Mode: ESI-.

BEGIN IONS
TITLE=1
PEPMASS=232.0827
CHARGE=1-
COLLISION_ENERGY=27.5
58.0298 33 C2H4NO- (C7H10O5 lost)
59.0138 17 C2H3O2- (C7H11NO4 lost)
71.0138 14 C3H3O2- (C6H11NO4 lost)
87.9255 4
88.0404 100 C3H6NO2- (C6H8O4 lost)
96.9600 42
102.0563 2
115.0039 14 C4H3O4- (C5H11NO2 lost)
116.0715 8 C5H10NO2- (C4H4O4 lost)
117.0557 8 C5H9O3- (C4H5NO3 lost)
130.0509 19 C5H8NO3- (C4H6O3 lost)
132.0303 8 C4H6NO4- (C5H8O2 lost)
174.0405 5 C6H8NO5- (C3H6O lost)
188.0929 8 C8H14NO4- (CO2 lost)
214.0726 4
232.0827 51 precursor
END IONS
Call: Likely formula C9H15NO6 ([M-H]-, ion C9H14NO6-). Likely class: Carboxylic acids and derivatives.
Candidates for C9H15NO6 [M-H]-, with the chance of each: 3-hydroxypentanoyl aspartic acid, CCC(O)CC(=O)NC(CC(=O)O)C(=O)O (in silico) 19%; CC(C)(O)CC(=O)NC(CC(=O)O)C(=O)O (in silico) 4%; not listed 77%

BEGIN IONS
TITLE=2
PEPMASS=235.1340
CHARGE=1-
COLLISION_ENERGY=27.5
57.0346 1 C3H5O- (C11H14O2 lost)
59.0139 3 C2H3O2- (C12H16O lost)
97.0660 1
123.0815 1
136.0529 14 C8H8O2-•
137.0250 1
139.0404 1
149.0609 1 C9H9O2- (C5H10O lost)
150.0322 1
151.0403 9 C8H7O3- (C6H12 lost)
151.1126 3 C10H15O- (C4H4O2 lost)
164.0843 1
165.0558 3 C9H9O3- (C5H10 lost)
173.1346 1
175.1120 1
179.0714 3 C10H11O3- (C4H8 lost)
191.1443 29 C13H19O- (CO2 lost)
192.0790 7 C11H12O3-•
196.0733 1
217.1224 1
219.0692 2
235.1342 100 precursor
END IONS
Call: Likely formula C14H20O3 ([M-H]-, ion C14H19O3-).

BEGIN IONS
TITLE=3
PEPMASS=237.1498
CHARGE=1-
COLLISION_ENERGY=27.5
59.0139 11 C2H3O2- (C12H18O lost)
81.0709 2
83.0506 4
111.0818 4
165.0922 3
175.1491 27 C13H19- (CH2O3 lost)
178.0961 4
189.1271 2
191.1445 9 C13H19O- (CH2O2 lost)
193.1207 4
193.1600 100 C13H21O- (CO2 lost)
209.1550 2
219.1389 8 C14H19O2- (H2O lost)
237.1494 53 precursor
END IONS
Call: Composition C14H21O3-; not identified further.

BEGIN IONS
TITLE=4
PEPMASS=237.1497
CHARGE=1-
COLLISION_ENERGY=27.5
59.0138 3
83.0504 3
153.1291 3
175.1492 100 C13H19- (CH2O3 lost)
179.1077 12 C11H15O2- (C3H6O lost)
191.1447 4
193.1599 12 C13H21O- (CO2 lost)
219.1399 3
237.1498 33 precursor
END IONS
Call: Composition C14H21O3-; not identified further.

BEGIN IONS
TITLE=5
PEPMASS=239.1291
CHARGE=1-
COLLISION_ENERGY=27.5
57.0347 4
59.0139 40 C2H3O2- (C11H16O2 lost)
71.0139 18 C3H3O2- (C10H16O2 lost)
72.9930 12 C2HO3- (C11H18O lost)
89.0243 18 C3H5O3- (C10H14O lost)
91.0554 9 C7H7- (C6H12O4 lost)
97.0295 5 C5H5O2- (C8H14O2 lost)
101.0245 3
113.0246 3
117.0348 3
119.0345 2
125.0608 6 C7H9O2- (C6H10O2 lost)
125.0975 3
133.0658 2
149.0610 17 C9H9O2- (C4H10O2 lost)
151.1128 3
163.0401 6
177.0559 3
177.1290 10 C12H17O- (CH2O3 lost)
179.0560 10
195.1391 100 C12H19O2- (CO2 lost)
239.1293 33 precursor
END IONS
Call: Composition C13H19O4-; not identified further.

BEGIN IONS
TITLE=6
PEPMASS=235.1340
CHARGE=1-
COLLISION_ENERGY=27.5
57.0345 44 C3H5O- (C11H14O2 lost)
59.0139 65 C2H3O2- (C12H16O lost)
96.9599 12
107.0507 3
122.0374 41 C7H6O2-•
134.0378 3
135.0453 31 C8H7O2- (C6H12O lost)
149.0607 3
149.0969 6 C10H13O- (C4H6O2 lost)
150.0686 10 C9H10O2-•
163.0761 3
164.0844 9
165.0923 100 C10H13O2- (C4H6O lost)
173.0594 3
177.0922 40 C11H13O2- (C3H6O lost)
178.1003 3
189.1286 4
192.0793 19 C11H12O3-•
193.1241 14 C12H17O2- (C2H2O lost)
217.1245 13 C14H17O2- (H2O lost)
220.1118 14 C13H16O3-•
235.1343 97 precursor
END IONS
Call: Likely formula C14H20O3 ([M-H]-, ion C14H19O3-).

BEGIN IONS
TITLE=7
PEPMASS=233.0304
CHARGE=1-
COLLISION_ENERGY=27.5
55.0190 7 C3H3O- (C5H6O7 lost)
57.0345 17 C3H5O- (C5H4O7 lost)
59.0139 100 C2H3O2- (C6H6O6 lost)
67.0190 9 C4H3O- (C4H6O7 lost)
71.0138 55 C3H3O2- (C5H6O6 lost)
72.9933 2
73.0295 16 C3H5O2- (C5H4O6 lost)
83.0138 16 C4H3O2- (C4H6O6 lost)
85.0296 10 C4H5O2- (C4H4O6 lost)
87.0090 5 C3H3O3- (C5H6O5 lost)
92.1016 2
93.0346 15 C6H5O- (C2H4O7 lost)
99.0089 41 C4H3O3- (C4H6O5 lost)
101.0247 7 C4H5O3- (C4H4O5 lost)
111.0090 26 C5H3O3- (C3H6O5 lost)
112.9882 31 C4HO4- (C4H8O4 lost)
129.0197 20 C5H5O4- (C3H4O4 lost)
137.0240 2
145.0146 10 C5H5O5- (C3H4O3 lost)
173.0098 8 C6H5O6- (C2H4O2 lost)
173.0458 15
233.0307 2 precursor
END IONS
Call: Likely formula C8H10O8 ([M-H]-, ion C8H9O8-).

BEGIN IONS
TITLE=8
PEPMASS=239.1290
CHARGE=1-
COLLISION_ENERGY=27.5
58.0060 6
59.0138 8 C2H3O2- (C11H16O2 lost)
65.0398 2
71.0139 3
89.0243 4 C3H5O3- (C10H14O lost)
121.0657 2
163.1130 7 C11H15O- (C2H4O3 lost)
177.0555 3
192.0791 7
207.1029 100 C12H15O3- (CH4O lost)
239.1295 3 precursor
END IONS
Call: Composition C13H19O4-; not identified further.

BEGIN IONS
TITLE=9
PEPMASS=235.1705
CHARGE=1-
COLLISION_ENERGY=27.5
55.0189 5 C3H3O- (C12H20O lost)
57.0347 6 C3H5O- (C12H18O lost)
59.0139 91 C2H3O2- (C13H20 lost)
61.9885 8
71.0502 6 C4H7O- (C11H16O lost)
81.0346 8 C5H5O- (C10H18O lost)
83.0503 23 C5H7O- (C10H16O lost)
97.0658 34 C6H9O- (C9H14O lost)
123.0815 5 C8H11O- (C7H12O lost)
136.0538 6
151.0767 44 C9H11O2- (C6H12 lost)
163.1131 10 C11H15O- (C4H8O lost)
165.1285 100 C11H17O- (C4H6O lost)
219.7538 5
235.1702 65 precursor
END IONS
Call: Composition C15H23O2-; not identified further.

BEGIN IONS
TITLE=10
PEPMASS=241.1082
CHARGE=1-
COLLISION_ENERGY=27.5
57.0346 9 C3H5O- (C9H12O4 lost)
59.0138 59 C2H3O2- (C10H14O3 lost)
71.0139 3
85.0659 100 C5H9O- (C7H8O4 lost)
99.0451 45 C5H7O2- (C7H10O3 lost)
109.0661 12 C7H9O- (C5H8O4 lost)
119.0867 2
135.1182 2
137.0974 11 C9H13O- (C3H4O4 lost)
153.1281 11 C10H17O- (C2O4 lost)
179.1078 14 C11H15O2- (CH2O3 lost)
181.0718 9
181.0874 11 C10H13O3- (C2H4O2 lost)
197.1184 62 C11H17O3- (CO2 lost)
241.1086 51 precursor
END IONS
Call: Composition C12H17O5-; not identified further.

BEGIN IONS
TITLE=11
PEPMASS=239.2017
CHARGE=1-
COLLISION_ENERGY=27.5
59.0138 34 C2H3O2- (C13H24 lost)
71.0138 9 C3H3O2- (C12H24 lost)
78.8959 1
85.0297 2 C4H5O2- (C11H22 lost)
89.0244 10
91.0223 2
95.0138 2
99.0355 1
101.0244 1
113.0243 2
119.0352 1
123.0088 1
141.0174 4
149.0611 3
163.0414 1
167.1447 1
177.0558 1
179.0561 5
195.1388 4 C12H19O2- (C3H8 lost)
221.1922 1
223.0285 14
239.2018 100 precursor
END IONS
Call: Likely formula C15H28O2 ([M-H]-, ion C15H27O2-).

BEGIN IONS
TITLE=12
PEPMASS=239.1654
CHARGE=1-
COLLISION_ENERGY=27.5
55.0189 3
59.0140 10 C2H3O2- (C12H20O lost)
71.0139 5 C3H3O2- (C11H20O lost)
73.0295 100 C3H5O2- (C11H18O lost)
89.0245 4
195.1392 3
239.1654 29 precursor
END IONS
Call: Likely formula C14H24O3 ([M-H]-, ion C14H23O3-).

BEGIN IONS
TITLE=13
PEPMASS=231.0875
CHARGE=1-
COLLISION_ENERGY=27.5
57.0346 8 C3H5O- (C7H10O5 lost)
59.0139 20 C2H3O2- (C8H12O4 lost)
71.0504 4 C4H7O- (C6H8O5 lost)
73.0295 10 C3H5O2- (C7H10O4 lost)
81.0345 3 C5H5O- (C5H10O5 lost)
81.0713 3 C6H9- (C4H6O6 lost)
83.0506 5 C5H7O- (C5H8O5 lost)
87.0089 9 C3H3O3- (C7H12O3 lost)
87.0452 36 C4H7O2- (C6H8O4 lost)
93.0346 10 C6H5O- (C4H10O5 lost)
99.0452 21 C5H7O2- (C5H8O4 lost)
109.0659 2 C7H9O- (C3H6O5 lost)
111.0453 8 C6H7O2- (C4H8O4 lost)
123.0821 3 C8H11O- (C2H4O5 lost)
125.0244 4 C6H5O3- (C4H10O3 lost)
125.0975 8 C8H13O- (C2H2O5 lost)
127.0767 27 C7H11O2- (C3H4O4 lost)
169.0876 3 C9H13O3- (CH2O3 lost)
171.0675 4 C8H11O4- (C2H4O2 lost)
187.0979 49 C9H15O4- (CO2 lost)
189.0773 11 C8H13O5- (C2H2O lost)
231.0876 100 precursor
END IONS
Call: Likely formula C10H16O6 ([M-H]-, ion C10H15O6-).

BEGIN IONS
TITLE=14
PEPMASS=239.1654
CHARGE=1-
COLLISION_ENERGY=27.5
57.0346 4
59.0139 44 C2H3O2- (C12H20O lost)
71.0139 21 C3H3O2- (C11H20O lost)
73.0296 8 C3H5O2- (C11H18O lost)
83.0504 6 C5H7O- (C9H16O2 lost)
84.0219 18
85.0297 15 C4H5O2- (C10H18O lost)
89.0244 19 C3H5O3- (C11H18 lost)
111.0816 7 C7H11O- (C7H12O2 lost)
113.0243 4
123.0452 11 C7H7O2- (C7H16O lost)
125.0969 15 C8H13O- (C6H10O2 lost)
149.0611 7
153.1282 10 C10H17O- (C4H6O2 lost)
165.0929 6 C10H13O2- (C4H10O lost)
177.1284 31 C12H17O- (C2H6O2 lost)
179.0560 7
193.1235 31 C12H17O2- (C2H6O lost)
195.1392 100 C12H19O2- (C2H4O lost)
203.1442 8 C14H19O- (2 H2O lost)
221.1548 13 C14H21O2- (H2O lost)
239.1656 49 precursor
END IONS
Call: Likely formula C14H24O3 ([M-H]-, ion C14H23O3-).

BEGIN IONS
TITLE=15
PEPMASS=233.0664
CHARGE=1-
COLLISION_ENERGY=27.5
55.0190 3
57.0346 13 C3H5O- (C6H8O6 lost)
59.0139 49 C2H3O2- (C7H10O5 lost)
67.0191 3
71.0138 50 C3H3O2- (C6H10O5 lost)
73.0295 45 C3H5O2- (C6H8O5 lost)
81.0347 3
83.0139 12 C4H3O2- (C5H10O5 lost)
83.0503 17 C5H7O- (C4H6O6 lost)
85.0297 4
93.0345 85 C6H5O- (C3H8O6 lost)
96.9598 4
99.0087 35 C4H3O3- (C5H10O4 lost)
99.0455 9 C5H7O2- (C4H6O5 lost)
111.0089 15 C5H3O3- (C4H10O4 lost)
111.0452 31 C6H7O2- (C3H6O5 lost)
115.9210 3
129.0193 16 C5H5O4- (C4H8O3 lost)
137.0244 27 C7H5O3- (C2H8O4 lost)
155.0349 17 C7H7O4- (C2H6O3 lost)
173.0079 2
173.0454 100 C7H9O5- (C2H4O2 lost)
END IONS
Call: Composition C9H13O7-; not identified further.

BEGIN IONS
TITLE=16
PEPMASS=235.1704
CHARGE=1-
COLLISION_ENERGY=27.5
59.0139 9 C2H3O2- (C13H20 lost)
61.9882 2
165.1284 2 C11H17O- (C4H6O lost)
186.2311 1
189.0958 1
235.1705 100 precursor
END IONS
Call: Composition C15H23O2-; not identified further.

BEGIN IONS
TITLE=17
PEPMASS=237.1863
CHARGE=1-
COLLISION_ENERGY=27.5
57.0346 12 C3H5O- (C12H20O lost)
59.0139 41 C2H3O2- (C13H22 lost)
61.9884 10
71.0503 5 C4H7O- (C11H18O lost)
75.9150 3
99.0455 3
109.0657 3
129.0196 3
149.0976 4 C10H13O- (C5H12O lost)
151.1131 3
165.1277 4
175.1126 4 C12H15O- (C3H10O lost)
175.1496 4 C13H19- (C2H6O2 lost)
179.1078 3
191.1439 9 C13H19O- (C2H6O lost)
193.1602 34 C13H21O- (C2H4O lost)
194.9820 4
207.1752 3
209.1919 4
219.1403 4
219.1757 100 C15H23O- (H2O lost)
237.1859 23 precursor
END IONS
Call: Composition C15H25O2-; not identified further.

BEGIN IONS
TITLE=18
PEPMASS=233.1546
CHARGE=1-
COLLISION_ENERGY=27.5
57.0347 1 C3H5O- (C12H16O lost)
59.0138 10 C2H3O2- (C13H18 lost)
99.0452 1 C5H7O2- (C10H14 lost)
135.0813 1 C9H11O- (C6H10O lost)
163.1132 1 C11H15O- (C4H6O lost)
188.9851 1
220.0873 1
228.0860 1
233.1548 100 precursor
END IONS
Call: Composition C15H21O2-; not identified further.

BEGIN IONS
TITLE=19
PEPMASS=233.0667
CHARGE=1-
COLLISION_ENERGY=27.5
57.0346 17 C3H5O- (C6H8O6 lost)
59.0139 100 C2H3O2- (C7H10O5 lost)
67.0191 7 C4H3O- (C5H10O6 lost)
71.0139 79 C3H3O2- (C6H10O5 lost)
72.9931 8 C2HO3- (C7H12O4 lost)
73.0295 41 C3H5O2- (C6H8O5 lost)
75.0087 17 C2H3O3- (C7H10O4 lost)
83.0138 13 C4H3O2- (C5H10O5 lost)
83.0504 12 C5H7O- (C4H6O6 lost)
85.0297 12 C4H5O2- (C5H8O5 lost)
93.0345 72 C6H5O- (C3H8O6 lost)
99.0088 51 C4H3O3- (C5H10O4 lost)
99.0453 9 C5H7O2- (C4H6O5 lost)
111.0091 24 C5H3O3- (C4H10O4 lost)
111.0452 24 C6H7O2- (C3H6O5 lost)
112.9881 12 C4HO4- (C5H12O3 lost)
129.0194 25 C5H5O4- (C4H8O3 lost)
135.0300 45 C4H7O5- (C5H6O2 lost)
137.0247 24 C7H5O3- (C2H8O4 lost)
147.0668 9 C6H11O4- (C3H2O3 lost)
155.0352 10 C7H7O4- (C2H6O3 lost)
173.0456 83 C7H9O5- (C2H4O2 lost)
END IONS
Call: Composition C9H13O7-; not identified further.

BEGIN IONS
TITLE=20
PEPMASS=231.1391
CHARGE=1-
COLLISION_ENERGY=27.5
83.0503 30 C5H7O- (C10H12O lost)
107.0503 3
120.0581 13 C8H8O-•
135.0817 100 C9H11O- (C6H8O lost)
147.0819 15 C10H11O- (C5H8O lost)
152.0480 6
161.0972 2
231.1392 54 precursor
END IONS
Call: Composition C15H19O2-; not identified further.

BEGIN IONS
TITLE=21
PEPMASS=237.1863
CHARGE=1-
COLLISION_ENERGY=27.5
57.0346 8 C3H5O- (C12H20O lost)
59.0139 25 C2H3O2- (C13H22 lost)
61.9881 5
71.0505 6 C4H7O- (C11H18O lost)
99.0450 3
149.0971 3
165.1284 4
179.1077 3
191.1441 8 C13H19O- (C2H6O lost)
193.1602 28 C13H21O- (C2H4O lost)
207.1753 7 C14H23O- (CH2O lost)
209.1909 4
219.1415 3
219.1757 100 C15H23O- (H2O lost)
219.1971 3
237.1865 24 precursor
END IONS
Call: Likely formula C15H26O2 ([M-H]-, ion C15H25O2-).

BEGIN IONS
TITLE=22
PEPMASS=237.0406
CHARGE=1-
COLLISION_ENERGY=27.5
133.0294 7 C8H5O2- (C3H4O4 lost)
134.0375 100 C8H6O2-•
137.0246 17 C7H5O3- (C4H4O3 lost)
139.0402 5 C7H7O3- (C4H2O3 lost)
149.0609 16 C9H9O2- (C2O4 lost)
178.0274 46 C9H6O4-•
192.9969 3
193.0507 12 C10H9O4- (CO2 lost)
222.0173 9
237.0408 54 precursor
END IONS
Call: Likely formula C11H10O6 ([M-H]-, ion C11H9O6-).
Candidates for C11H10O6 [M-H]-, with the chance of each: 5-[(E)-2-carboxyethenyl]-2-hydroxy-3-methoxybenzoic acid, COc1cc(C=CC(=O)O)cc(C(=O)O)c1O 30%; 2-[(4-hydroxy-3-methoxyphenyl)methylidene]propanedioic acid, COc1cc(C=C(C(=O)O)C(=O)O)ccc1O 8%; 2-[(3-hydroxy-4-methoxyphenyl)methylidene]propanedioic acid, COc1ccc(C=C(C(=O)O)C(=O)O)cc1O 3%; not listed 59%

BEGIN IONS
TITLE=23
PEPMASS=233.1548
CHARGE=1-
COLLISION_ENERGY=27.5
59.0139 31 C2H3O2- (C13H18 lost)
93.0348 2
147.0820 7 C10H11O- (C5H10O lost)
149.0981 2
161.0980 13 C11H13O- (C4H8O lost)
163.1130 100 C11H15O- (C4H6O lost)
173.0461 3
215.1434 2
233.1551 26 precursor
END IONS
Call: Composition C15H21O2-; not identified further.

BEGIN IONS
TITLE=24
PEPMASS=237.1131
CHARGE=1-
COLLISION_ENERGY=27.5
59.0138 4
69.0345 5 C4H5O- (C9H12O3 lost)
97.0293 9 C5H5O2- (C8H12O2 lost)
108.0215 5
122.0372 12 C7H6O2-•
135.0450 17 C8H7O2- (C5H10O2 lost)
139.1131 4
161.0242 4
175.1128 6 C12H15O- (CH2O3 lost)
178.0996 22 C11H14O2-•
192.1155 4
193.1233 100 C12H17O2- (CO2 lost)
219.1387 2
222.0895 38 C12H14O4-•
237.1135 9 precursor
END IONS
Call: Likely formula C13H18O4 ([M-H]-, ion C13H17O4-).

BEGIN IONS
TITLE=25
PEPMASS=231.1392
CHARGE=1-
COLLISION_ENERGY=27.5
65.0586 1
92.1077 2
121.0665 1 C8H9O- (C7H10O lost)
167.9253 1
183.1177 8 C14H15- (CH4O2 lost)
185.1338 9 C14H17- (CH2O2 lost)
231.1392 100 precursor
END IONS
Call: Composition C15H19O2-; not identified further.

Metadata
Source given for the study: Illicium henryi
Mass spectrometer: Q Exactive
Title: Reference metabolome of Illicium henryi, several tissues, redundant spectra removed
